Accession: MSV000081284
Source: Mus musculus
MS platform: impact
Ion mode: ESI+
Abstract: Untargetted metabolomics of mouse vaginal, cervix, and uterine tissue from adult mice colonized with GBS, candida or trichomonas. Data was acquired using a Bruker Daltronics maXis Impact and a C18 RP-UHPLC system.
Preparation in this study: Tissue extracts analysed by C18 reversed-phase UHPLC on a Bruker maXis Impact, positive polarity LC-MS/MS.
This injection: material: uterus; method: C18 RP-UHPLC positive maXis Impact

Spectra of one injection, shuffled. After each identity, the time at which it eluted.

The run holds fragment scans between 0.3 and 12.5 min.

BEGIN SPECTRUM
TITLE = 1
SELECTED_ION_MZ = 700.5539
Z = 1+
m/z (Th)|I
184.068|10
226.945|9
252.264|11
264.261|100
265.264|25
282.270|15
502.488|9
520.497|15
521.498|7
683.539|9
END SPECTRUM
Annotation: Formula only (level 4): C39H67F2N9, [M+H]+. It comes off at 9.9 min.
Fragment ions: 521.498: C29H61N8+; 520.497: C33H63FN3+; 502.488: C30H62F2N3+; 264.261: C9H30N9+

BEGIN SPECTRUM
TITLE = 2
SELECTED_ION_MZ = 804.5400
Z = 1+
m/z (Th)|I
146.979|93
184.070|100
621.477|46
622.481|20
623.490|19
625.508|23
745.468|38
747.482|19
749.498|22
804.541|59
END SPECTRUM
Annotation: Ion formula C44H80NNaO8P+; adduct and structure open. Likely class: Glycerophospholipids. Confidence 0.98. It comes off at 8.3 min.
Fragment ions: 804.541: C44H80NNaO8P+ (precursor); 749.498: C41H75NaO8P+ (loss of C3H5N); 745.468: C41H71NaO8P+ (loss of C3H9N)

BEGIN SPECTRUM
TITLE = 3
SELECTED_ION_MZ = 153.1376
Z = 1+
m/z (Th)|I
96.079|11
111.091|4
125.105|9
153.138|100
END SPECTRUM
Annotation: Ion formula C9H17N2+; adduct and structure open. Likely class: Azepanes. Confidence 1.00. It comes off at 12.1 min.
Fragment ions: 153.138: C9H17N2+ (precursor); 111.091: C6H11N2+ (loss of C3H6); 96.079: C6H10N+ (loss of C3H7N)

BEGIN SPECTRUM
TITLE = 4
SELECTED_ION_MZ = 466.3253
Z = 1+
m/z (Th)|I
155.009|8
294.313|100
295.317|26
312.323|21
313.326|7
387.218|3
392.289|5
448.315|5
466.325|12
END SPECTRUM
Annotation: Likely formula C23H48NO6P ([M+H]+, ion C23H49NO6P+). Likely class: Glycerophospholipids. Confidence 0.98. It comes off at 7.2 min.
Structure candidates for C23H48NO6P [M+H]+, most likely first: CCCCCCCCC=CCCCCCCCCNCCOP(=O)(O)OCC(O)CO (in silico) (0.09); other (0.91)
Fragment ions: 466.325: C23H49NO6P+ (precursor); 448.315: C23H47NO5P+ (loss of H2O); 392.289: C20H43NO4P+ (loss of C3H6O2); 312.323: C20H42NO+; 294.313: C20H40N+; 155.009: C3H8O5P+

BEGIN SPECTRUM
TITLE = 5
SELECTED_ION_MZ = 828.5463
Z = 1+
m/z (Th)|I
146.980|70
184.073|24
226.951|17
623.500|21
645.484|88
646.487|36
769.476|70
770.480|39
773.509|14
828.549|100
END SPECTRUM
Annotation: Ion formula C46H80NNaO8P+; adduct and structure open. Likely class: Glycerophospholipids. Confidence 0.98. It comes off at 12.1 min.
Fragment ions: 828.549: C46H80NNaO8P+ (precursor); 769.476: C43H71NaO8P+ (loss of C3H9N); 146.980: C2H5NaO4P+

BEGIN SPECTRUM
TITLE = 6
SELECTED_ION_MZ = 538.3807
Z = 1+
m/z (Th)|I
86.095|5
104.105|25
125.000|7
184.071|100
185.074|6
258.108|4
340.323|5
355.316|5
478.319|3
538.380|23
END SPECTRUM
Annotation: Fragments are those of a lysophosphatidylcholine. Mass fits LPC 19:0, C27H56NO7P, as [M+H]+. It comes off at 7.4 min.
Fragment ions: 538.380: C27H57NO7P+ (precursor); 355.316: C22H43O3+; 258.108: C8H21NO6P+; 125.000: C2H6O4P+; 104.105: C5H14NO+; 86.095: C5H12N+
